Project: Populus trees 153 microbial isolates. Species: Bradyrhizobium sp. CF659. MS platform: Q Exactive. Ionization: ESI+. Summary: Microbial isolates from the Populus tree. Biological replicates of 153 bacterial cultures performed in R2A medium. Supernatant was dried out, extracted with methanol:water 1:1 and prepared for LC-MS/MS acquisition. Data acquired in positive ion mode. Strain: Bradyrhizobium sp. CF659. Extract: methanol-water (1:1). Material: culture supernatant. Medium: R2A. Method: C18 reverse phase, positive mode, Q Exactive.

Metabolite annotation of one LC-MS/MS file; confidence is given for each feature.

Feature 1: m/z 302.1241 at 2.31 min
strong (>30%): 118.0863 [C5H12NO2+ (C8H8O5 lost)] 200.0918 [C9H14NO4+ (C4H6O3 lost)] 218.1026 [C9H16NO5+ (C4H4O2 lost)] 238.1076 [C12H16NO4+ (CH2O2 + H2O lost)] 256.1182 [C12H18NO5+ (CH2O2 lost)]
medium (5-30%): 116.0707 [C5H10NO2+ (C8H10O5 lost)] 139.0390 [C7H7O3+ (C6H13NO4 lost)] 143.1180 144.0657 [C6H10NO3+ (C7H10O4 lost)] 159.0919 159.1019 [C8H15O3+ (C5H5NO4 lost)] 167.0341 [C8H7O4+ (C5H13NO3 lost)] 170.0602 [C11H8NO+ (C2H12O6 lost)] 185.0446 [C8H9O5+ (C5H11NO2 lost)] 192.1020 [C11H14NO2+ (C2H6O5 lost)] 220.0971 [C12H14NO3+ (CH6O4 lost)] 239.1107 257.1303 261.1236 266.1025 [C13H16NO5+ (2 H2O lost)] 284.1132 [C13H18NO6+ (H2O lost)] 285.1240
weak (<5%): 103.0391 114.0550 [C5H8NO2+ (C8H12O5 lost)] 130.0652 132.0809 [C9H10N+ (C4H10O7 lost)] 132.1020 144.0809 [C10H10N+ (C3H10O7 lost)] 171.1131 172.0758 173.0810 [C8H13O4+ (C5H7NO3 lost)] 184.0606 210.1127 284.1491 286.1272 302.1242 [C13H20NO7+ precursor]
Interpretation: The ion is C13H20NO7+. Likely class: Carboxylic acids and derivatives.

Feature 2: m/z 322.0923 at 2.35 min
strong (>30%): 107.0492 [C7H7O+] 123.0441 [C7H7O2+ (C8H9NO5 lost)] 136.0758 [C8H10NO+ (C7H6O6 lost)] 147.0442 [C9H7O2+ (C6H9NO5 lost)] 165.0548 [C9H9O3+ (C6H7NO4 lost)] 214.0864 [C13H12NO2+ (C2H4O5 lost)] 230.0814 [C13H12NO3+ (C2H4O4 lost)] 248.0919 [C13H14NO4+ (C2H2O3 lost)] 258.0764 [C14H12NO4+ (CH2O2 + H2O lost)] 276.0869 [C14H14NO5+ (CH2O2 lost)]
medium (5-30%): 113.0234 [C5H5O3+] 119.0493 [C8H7O+] 120.0809 129.1023 135.0679 [C8H9NO+•] 142.0499 [C6H8NO3+ (C9H8O4 lost)] 144.0656 [C6H10NO3+ (C9H6O4 lost)] 154.0500 [C7H8NO3+ (C8H8O4 lost)] 158.0450 [C6H8NO4+ (C9H8O3 lost)] 166.0864 [C9H12NO2+ (C6H4O5 lost)] 170.0449 [C7H8NO4+ (C8H8O3 lost)] 182.0813 [C9H12NO3+ (C6H4O4 lost)] 186.0914 [C12H12NO+ (C3H4O6 lost)] 198.0398 [C8H8NO5+ (C7H8O2 lost)] 201.0952 202.0863 [C12H12NO2+ (C3H4O5 lost)] 212.0708 [C13H10NO2+ (C2H6O5 lost)] 216.0505 [C8H10NO6+ (C7H6O lost)] 218.1025 219.1060 231.0849 232.0970 [C13H14NO3+ (C2H2O4 lost)] 240.1232 277.0907 304.1184 322.0925 [C15H16NO7+ precursor]
Interpretation: The ion is C15H16NO7+. Likely class: Carboxylic acids and derivatives.

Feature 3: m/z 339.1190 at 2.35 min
strong (>30%): 153.1387 165.0548 [C9H9O3+ (C6H10N2O4 lost)] 181.1337 209.1286 [C11H17N2O2+ (C4H2O5 lost)] 258.0763 [C14H12NO4+ (CH7NO3 lost)] 276.0869 [C14H14NO5+ (CH5NO2 lost)] 322.0924 [C15H16NO7+ (NH3 lost)]
medium (5-30%): 107.0492 [C7H7O+] 123.0441 [C7H7O2+] 132.1020 [C6H14NO2+] 136.0758 [C8H10NO+] 170.0449 [C7H8NO4+ (C8H11NO3 lost)] 181.0973 [C9H13N2O2+ (C6H6O5 lost)] 182.0813 [C9H12NO3+ (C6H7NO4 lost)] 209.0923 [C10H13N2O3+ (C5H6O4 lost)] 214.0864 [C13H12NO2+ (C2H7NO5 lost)] 216.0505 [C8H10NO6+ (C7H9NO lost)] 230.0814 [C13H12NO3+ (C2H7NO4 lost)] 243.1705 248.0919 [C13H14NO4+ (C2H5NO3 lost)] 277.0904
weak (<5%): 113.0234 119.0492 120.0808 135.0680 147.0442 [C9H7O2+ (C6H12N2O5 lost)] 167.1546 186.0914 198.0399 212.0708 232.0972 259.0800 278.1028 292.1183 323.0959
Interpretation: The ion is C15H19N2O7+. Likely class: Carboxylic acids and derivatives.

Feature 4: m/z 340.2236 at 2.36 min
strong (>30%): 153.1387 [C9H17N2+ (C8H13NO4 lost)] 181.1337 [C10H17N2O+ (C7H13NO3 lost)] 209.1286 [C11H17N2O2+ (C6H13NO2 lost)]
medium (5-30%): 210.1321 243.1706 [C12H23N2O3+ (C5H7NO lost)] 295.1655 [C15H23N2O4+ (C2H7N lost)] 323.1604 340.2234 [C17H30N3O4+ precursor]
weak (<5%): 132.1020 154.1420 181.0974 [C9H13N2O2+ (C8H17NO2 lost)] 182.1371 209.0925 [C10H13N2O3+ (C7H17NO lost)]
Interpretation: C17H30N3O4+; most likely C17H29N3O4 as [M+H]+. No structure assigned.

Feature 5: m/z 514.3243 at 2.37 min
strong (>30%): 199.1078 [C9H15N2O3+] 298.1764 [C14H24N3O4+] 397.2450 [C19H33N4O5+ (C5H11NO2 lost)]
medium (5-30%): 169.1337 [C9H17N2O+] 171.1129 [C8H15N2O2+] 171.1493 [C9H19N2O+] 197.1286 [C10H17N2O2+] 199.1441 [C10H19N2O2+] 217.1549 [C10H21N2O3+] 280.1658 [C14H22N3O3+] 296.1972 [C15H26N3O3+] 299.1798 369.2500 [C18H33N4O4+ (C6H11NO3 lost)] 379.2345 [C19H31N4O4+ (C5H13NO3 lost)] 413.2760 [C20H37N4O5+ (C4H7NO2 lost)] 514.3244 [C24H44N5O7+ precursor]
weak (<5%): 155.0816 201.1234 236.1393 254.1501 325.2237 370.2532 398.2486 468.2336 496.3137
Interpretation: C24H44N5O7+; most likely C24H43N5O7 as [M+H]+. No structure assigned. Likely class: Polypeptides.
Ranked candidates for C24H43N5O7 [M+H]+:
0.11 CC(C)C(NC(=O)C(NC(=O)C(NC(=O)C1CCCN1C(=O)C(N)C(C)O)C(C)C)C(C)C)C(=O)O (in silico)
0.89 none of these

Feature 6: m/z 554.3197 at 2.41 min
strong (>30%): 245.1135 [C10H17N2O5+]
medium (5-30%): 110.0715 [C5H8N3+] 156.0770 [C6H10N3O2+] 183.1495 [C10H19N2O+] 211.1443 [C11H19N2O2+] 246.1171 286.1288 [C13H20NO6+] 310.2126 [C16H28N3O3+] 344.1827 [C15H26N3O6+] 470.2289 554.3207 [C26H44N5O8+ precursor]
weak (<5%): 116.0708 120.0809 129.1024 [C6H13N2O+] 130.0863 136.0759 148.0604 169.1338 175.1193 189.0759 197.1287 212.0920 212.1476 213.1237 279.1344 371.2408 441.2351 500.2400 518.2513 536.2719
Interpretation: C26H44N5O8+; most likely C26H43N5O8 as [M+H]+. No structure assigned.
Ranked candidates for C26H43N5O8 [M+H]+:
0.09 CC(C)CC(N)C(=O)N1CCCC1C(=O)NC(C(=O)N1CCCC1C(=O)NC(CCC(=O)O)C(=O)O)C(C)C (in silico)
0.03 CCC(C)C(N)C(=O)N1CCCC1C(=O)NC(C(=O)N1CCCC1C(=O)NC(CCC(=O)O)C(=O)O)C(C)C (in silico)
0.88 none of these

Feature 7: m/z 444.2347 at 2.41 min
strong (>30%): 285.1448 [C13H21N2O5+ (C7H13NO3 lost)] 398.2290 [C19H32N3O6+ (CH2O2 lost)] 444.2344 [C20H34N3O8+ precursor]
medium (5-30%): 129.1023 [C6H13N2O+] 154.0864 [C8H12NO2+] 252.1233 [C13H18NO4+ (C7H16N2O4 lost)] 267.1342 [C13H19N2O4+ (C7H15NO4 lost)] 270.1339 [C13H20NO5+ (C7H14N2O3 lost)] 295.1293 [C14H19N2O5+ (C6H15NO3 lost)] 298.1288 [C14H20NO6+ (C6H14N2O2 lost)] 313.1396 [C14H21N2O6+ (C6H13NO2 lost)] 331.1505 [C14H23N2O7+ (C6H11NO lost)] 352.2237 [C18H30N3O4+ (C2H4O4 lost)] 354.2389 [C18H32N3O4+ (C2H2O4 lost)] 380.2185 [C19H30N3O5+ (CH2O2 + H2O lost)] 399.2322
weak (<5%): 116.0707 130.0864 147.1130 [C6H15N2O2+] 222.1130 239.1394 249.1236 254.1388 269.1497 286.1482 408.2133 426.2236 [C20H32N3O7+ (H2O lost)]
Interpretation: C20H34N3O8+; most likely C20H33N3O8 as [M+H]+. No structure assigned. Likely class: Carboxylic acids and derivatives.

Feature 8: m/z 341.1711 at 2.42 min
strong (>30%): 229.1549 [C11H21N2O3+ (C5H4O3 lost)] 295.1655 [C15H23N2O4+ (CH2O2 lost)] 323.1604 [C16H23N2O5+ (H2O lost)] 341.1710 [C16H25N2O6+ precursor]
medium (5-30%): 153.1388 [C9H17N2+ (C7H8O6 lost)] 181.1337 [C10H17N2O+ (C6H8O5 lost)] 183.1494 [C10H19N2O+ (C6H6O5 lost)] 209.1286 [C11H17N2O2+ (C5H8O4 lost)] 211.1443 [C11H19N2O2+ (C5H6O4 lost)] 228.1209
weak (<5%): 132.1019 [C6H14NO2+] 154.1420 181.0973 [C9H13N2O2+ (C7H12O4 lost)] 182.1371 209.0922 210.1321 243.1706 [C12H23N2O3+ (C4H2O3 lost)] 277.1549 296.1690 324.1640
Interpretation: C16H25N2O6+; most likely C16H24N2O6 as [M+H]+. No structure assigned.

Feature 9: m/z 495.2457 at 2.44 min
strong (>30%): 203.1028 [C8H15N2O4+] 231.0978 [C9H15N2O5+]
medium (5-30%): 166.0864 [C9H12NO2+] 232.1016 265.1550 [C14H21N2O3+] 330.1660 [C14H24N3O6+ (C9H11NO2 lost)]
weak (<5%): 110.0714 [C5H8N3+] 120.0809 129.1023 140.0708 [C7H10NO2+] 168.0656 185.0923 266.1593
Interpretation: C23H35N4O8+; most likely C23H34N4O8 as [M+H]+. No structure assigned.
Ranked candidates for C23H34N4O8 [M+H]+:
0.17 CC(C)C(NC(=O)C(CCC(=O)O)NC(=O)C(N)C(C)O)C(=O)NC(Cc1ccccc1)C(=O)O (in silico)
0.83 none of these

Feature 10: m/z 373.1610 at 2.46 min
strong (>30%): 238.1077 [C12H16NO4+ (C4H9NO4 lost)] 256.0819 [C11H14NO6+ (C5H11NO2 lost)] 256.1182 [C12H18NO5+ (C4H7NO3 lost)] 284.1132 [C13H18NO6+ (C3H7NO2 lost)] 327.1554 [C15H23N2O6+ (CH2O2 lost)]
medium (5-30%): 110.0714 116.0708 [C5H10NO2+] 118.0863 [C5H12NO2+] 129.1024 [C6H13N2O+] 132.1021 [C6H14NO2+] 152.1071 [C9H14NO+] 154.0613 210.0763 [C10H12NO4+ (C6H13NO4 lost)] 210.1127 [C11H16NO3+ (C5H9NO5 lost)] 213.1236 [C10H17N2O3+ (C6H8O5 lost)] 227.1030 [C10H15N2O4+ (C6H10O4 lost)] 228.0871 [C10H14NO5+ (C6H11NO3 lost)] 239.1109 242.0664 [C10H12NO6+ (C6H13NO2 lost)] 242.1024 [C11H16NO5+ (C5H9NO3 lost)] 255.1339 [C12H19N2O4+ (C4H6O4 lost)] 257.0851 270.1344 [C13H20NO5+ (C3H5NO3 lost)] 281.1499 [C14H21N2O4+ (C2H4O4 lost)] 285.1172 309.1447 [C15H21N2O5+ (CH2O2 + H2O lost)] 310.1311 328.1589 355.1506 [C16H23N2O7+ (H2O lost)] 373.1609 [C16H25N2O8+ precursor]
weak (<5%): 120.0809 130.0864 [C6H12NO2+] 136.0759 [C8H10NO+] 257.1216 267.1709 [C14H23N2O3+ (C2H2O5 lost)] 311.1233 [C14H19N2O6+ (C2H6O2 lost)]
Interpretation: C16H25N2O8+; most likely C16H24N2O8 as [M+H]+. No structure assigned. Likely class: Carboxylic acids and derivatives.

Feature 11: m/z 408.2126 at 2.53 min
strong (>30%): 110.0714 [C5H8N3+] 120.0809 130.0864 [C6H12NO2+] 147.1129 [C6H15N2O2+] 156.0770 [C6H10N3O2+] 294.1815 [C15H24N3O3+ (C5H6O3 lost)]
medium (5-30%): 128.1071 [C7H14NO+] 129.1024 [C6H13N2O+] 132.1020 [C6H14NO2+] 164.1073 [C10H14NO+] 166.0616 [C7H8N3O2+] 182.1178 [C10H16NO2+] 190.0976 [C10H12N3O+] 192.1020 [C11H14NO2+] 224.1284 [C12H18NO3+ (C8H12N2O3 lost)] 225.1237 [C11H17N2O3+ (C9H13NO3 lost)] 231.1495 [C14H19N2O+ (C6H11NO5 lost)] 234.0876 [C11H12N3O3+ (C9H18O3 lost)] 234.1126 [C13H16NO3+ (C7H14N2O3 lost)] 244.0971 [C14H14NO3+ (C6H16N2O3 lost)] 252.1230 [C13H18NO4+ (C7H12N2O2 lost)] 262.1080 [C14H16NO4+ (C6H14N2O2 lost)] 270.1339 [C13H20NO5+ (C7H10N2O lost)] 275.1869 279.1459 295.1853 303.1818 319.1774 327.1708 [C19H23N2O3+ (CH7NO3 lost)] 329.1613 347.1721 [C19H25NO5+•] 365.1830 [C19H27NO6+•] 372.1656 373.1691 390.2025 [C20H28N3O5+ (H2O lost)] 408.2135 [C20H30N3O6+ precursor]
Interpretation: C20H30N3O6+; most likely C20H29N3O6 as [M+H]+. No structure assigned.

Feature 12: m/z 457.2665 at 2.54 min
strong (>30%): 169.1338 [C9H17N2O+] 197.1287 [C10H17N2O2+] 227.1030 [C10H15N2O4+] 243.1343 [C11H19N2O4+] 358.1978 [C16H28N3O6+ (C5H9NO lost)]
medium (5-30%): 120.0809 132.1021 [C6H14NO2+] 199.1079 [C9H15N2O3+] 212.0920 [C10H14NO4+] 245.1136 [C10H17N2O5+] 261.1448 [C11H21N2O5+ (C10H16N2O2 lost)] 263.1396 [C14H19N2O3+ (C7H18N2O4 lost)] 326.1717 [C15H24N3O5+ (C6H13NO2 lost)] 340.1872 [C16H26N3O5+ (C5H11NO2 lost)] 344.1820 [C15H26N3O6+ (C6H11NO lost)] 359.2010 360.1921 [C19H26N3O4+ (C2H11NO3 lost)] 413.2880 457.2669 [C21H37N4O7+ precursor]
weak (<5%): 102.0551 [C4H8NO2+] 110.0714 [C5H8N3+] 116.0707 126.0551 [C6H8NO2+] 129.1024 [C6H13N2O+] 130.0863 136.0761 [C8H10NO+] 156.0772 175.1194 183.1492 195.1127 215.1393 228.1063 229.1186 [C10H17N2O4+] 229.1551 [C11H21N2O3+] 298.1760 326.0880
Interpretation: C21H37N4O7+; most likely C21H36N4O7 as [M+H]+. No structure assigned.

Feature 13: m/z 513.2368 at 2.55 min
strong (>30%): 173.1287 [C8H17N2O2+] 249.1237 [C13H17N2O3+] 313.1221 [C14H21N2O4S+]
medium (5-30%): 110.0715 [C5H8N3+] 116.0708 [C5H10NO2+] 120.0810 129.1026 [C6H13N2O+] 136.0759 [C8H10NO+] 156.0770 [C6H10N3O2+] 166.0865 [C9H12NO2+] 175.0868 [C10H11N2O+] 175.1192 [C6H15N4O2+] 197.1287 [C10H17N2O2+] 199.1080 [C9H15N2O3+] 201.1237 [C9H17N2O3+] 221.0927 [C11H13N2O3+] 224.1032 [C10H14N3O3+] 229.1555 [C11H21N2O3+] 231.1129 [C13H15N2O2+] 247.1112 252.0987 [C11H14N3O4+] 263.1393 [C14H19N2O3+] 267.1168 284.1611 [C13H22N3O4+] 295.1116 [C14H19N2O3S+] 296.0965 [C14H18NO4S+] 298.1762 [C14H24N3O4+] 314.1257 348.1595 397.2455 [C19H33N4O5+ (C4H4O2S lost)] 470.3091
weak (<5%): 155.0816 [C7H11N2O2+] 212.0922 [C10H14NO4+] 275.1065 357.2247 449.2408 [C22H33N4O6+ (CH4OS lost)]
Interpretation: C23H37N4O7S+; most likely C23H36N4O7S as [M+H]+. No structure assigned. Likely class: Carboxylic acids and derivatives.

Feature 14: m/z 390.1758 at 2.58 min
strong (>30%): 252.1234 [C13H18NO4+ (C4H10O5 lost)] 372.1658 [C17H26NO8+ (H2O lost)]
medium (5-30%): 103.0391 [C4H7O3+] 132.1021 [C6H14NO2+] 139.0391 [C7H7O3+] 140.0708 [C7H10NO2+] 166.0501 [C8H8NO3+] 167.0341 [C8H7O4+] 184.0607 [C8H10NO4+] 186.0764 [C8H12NO4+] 188.1283 [C9H18NO3+] 206.1178 [C12H16NO2+ (C5H12O7 lost)] 208.1335 [C12H18NO2+ (C5H10O7 lost)] 224.1284 [C12H18NO3+ (C5H10O6 lost)] 231.1343 234.1129 240.0869 [C11H14NO5+ (C6H14O4 lost)] 253.1268 254.1390 [C13H20NO4+ (C4H8O5 lost)] 270.0977 [C12H16NO6+ (C5H12O3 lost)] 270.1339 [C13H20NO5+ (C4H8O4 lost)] 280.1182 [C14H18NO5+ (C3H10O4 lost)] 288.1080 [C12H18NO7+ (C5H10O2 lost)] 298.1293 [C14H20NO6+ (C3H8O3 lost)] 308.1496 [C16H22NO5+ (CH6O4 lost)] 326.1607 [C16H24NO6+ (CH2O2 + H2O lost)] 328.1762 [C16H26NO6+ (CH2O3 lost)] 354.1553 [C17H24NO7+ (2 H2O lost)] 373.1694
weak (<5%): 168.0657 [C8H10NO3+] 182.1178 [C10H16NO2+] 213.0759 [C10H13O5+ (C7H15NO4 lost)] 214.0712 [C9H12NO5+ (C8H16O4 lost)] 236.1288 [C13H18NO3+ (C4H10O6 lost)] 280.1545 [C15H22NO4+ (C2H6O5 lost)] 282.1702
Interpretation: The ion is C17H28NO9+. Likely class: Carboxylic acids and derivatives.

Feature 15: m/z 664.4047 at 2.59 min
strong (>30%): 213.1236 [C10H17N2O3+] 325.2238 [C16H29N4O3+] 353.2189 [C17H29N4O4+] 424.2923
medium (5-30%): 116.0708 [C5H10NO2+] 155.0816 [C7H11N2O2+] 169.1338 [C9H17N2O+] 197.1286 [C10H17N2O2+] 226.1553 [C11H20N3O2+] 254.1503 [C12H20N3O3+] 308.1974 [C16H26N3O3+] 379.2707 407.2660 [C21H35N4O4+] 452.2873 [C22H38N5O5+]
weak (<5%): 110.0714 [C5H8N3+] 120.0809 127.0867 129.1023 [C6H13N2O+] 136.0757 209.1284 214.1273 214.1554 236.1400 253.1913 296.1973 [C15H26N3O3+] 312.1917 326.2266 351.2032 354.2230 408.2676 425.2954 434.2758 453.2906 544.3458
Interpretation: C32H54N7O8+; most likely C32H53N7O8 as [M+H]+. No structure assigned. Likely class: Polypeptides.

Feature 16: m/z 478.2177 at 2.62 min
strong (>30%): 285.1447 [C13H21N2O5+ (C10H11NO3 lost)] 318.1815 [C17H24N3O3+ (C6H8O5 lost)] 364.1872 [C18H26N3O5+ (C5H6O3 lost)] 414.2028 [C22H28N3O5+ (CH2O2 + H2O lost)] 432.2134 [C22H30N3O6+ (CH2O2 lost)] 478.2189 [C23H32N3O8+ precursor]
medium (5-30%): 110.0714 [C5H8N3+] 116.0707 [C5H10NO2+] 120.0809 129.1023 [C6H13N2O+] 130.0863 [C6H12NO2+] 136.0757 [C8H10NO+] 147.1129 [C6H15N2O2+] 166.0865 [C9H12NO2+] 215.1390 [C10H19N2O3+] 222.1127 [C12H16NO3+] 229.1549 [C11H21N2O3+] 239.1391 [C12H19N2O3+] 239.1544 [C16H19N2+] 243.1343 [C11H19N2O4+] 254.1388 [C13H20NO4+] 263.1393 [C14H19N2O3+] 267.1342 [C13H19N2O4+] 295.1291 [C14H19N2O5+ (C9H13NO3 lost)] 300.1450 [C14H22NO6+ (C9H10N2O2 lost)] 300.1711 [C17H22N3O2+ (C6H10O6 lost)] 313.1396 [C14H21N2O6+ (C9H11NO2 lost)] 319.1852 331.1504 [C14H23N2O7+ (C9H9NO lost)] 365.1910 386.2069 [C21H28N3O4+ (C2H4O4 lost)] 388.2236 [C21H30N3O4+ (C2H2O4 lost)] 415.2072 433.2169 460.2080 [C23H30N3O7+ (H2O lost)] 461.2121
Interpretation: C23H32N3O8+; most likely C23H31N3O8 as [M+H]+. No structure assigned. Likely class: Carboxylic acids and derivatives.

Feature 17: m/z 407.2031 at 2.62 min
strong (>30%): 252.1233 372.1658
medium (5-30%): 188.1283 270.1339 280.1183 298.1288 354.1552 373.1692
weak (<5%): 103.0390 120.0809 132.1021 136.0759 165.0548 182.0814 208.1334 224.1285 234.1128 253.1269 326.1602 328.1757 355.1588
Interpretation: Unassigned.

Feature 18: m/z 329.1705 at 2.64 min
strong (>30%): 184.0970 [C9H14NO3+ (C6H11NO3 lost)] 212.0920 [C10H14NO4+ (C5H11NO2 lost)] 229.1551 [C11H21N2O3+ (C4H4O3 lost)] 241.1550 [C12H21N2O3+ (C3H4O3 lost)] 311.1605 [C15H23N2O5+ (H2O lost)]
medium (5-30%): 116.0708 [C5H10NO2+] 120.0809 128.0707 [C6H10NO2+] 130.0864 [C6H12NO2+ (C9H13NO4 lost)] 132.1021 [C6H14NO2+ (C9H11NO4 lost)] 152.0708 [C8H10NO2+ (C7H15NO4 lost)] 169.1338 [C9H17N2O+ (C6H8O5 lost)] 170.0814 [C8H12NO3+ (C7H13NO3 lost)] 195.1494 [C11H19N2O+ (C4H6O5 lost)] 197.1287 [C10H17N2O2+ (C5H8O4 lost)] 198.0763 [C9H12NO4+ (C6H13NO2 lost)] 213.0953 215.1395 [C10H19N2O3+ (C5H6O3 lost)] 221.1651 [C13H21N2O+ (C2H4O5 lost)] 222.1491 [C13H20NO2+ (C2H5NO4 lost)] 230.1588 239.1758 [C13H23N2O2+ (C2H2O4 lost)] 265.1550 [C14H21N2O3+ (CH2O2 + H2O lost)] 267.1704 [C14H23N2O3+ (CH2O3 lost)] 283.1656 [C14H23N2O4+ (CH2O2 lost)] 284.1131 [C13H18NO6+ (C2H7N lost)] 285.1811 [C14H25N2O4+ (CO2 lost)] 312.0870 312.1638 329.1712 [C15H25N2O6+ precursor]
weak (<5%): 110.0713 115.0391 138.0915 [C8H12NO+ (C7H13NO5 lost)] 158.0968 [C11H12N+ (C4H13NO6 lost)] 166.0864 [C9H12NO2+ (C6H13NO4 lost)] 283.1473
Interpretation: C15H25N2O6+; most likely C15H24N2O6 as [M+H]+. No structure assigned.
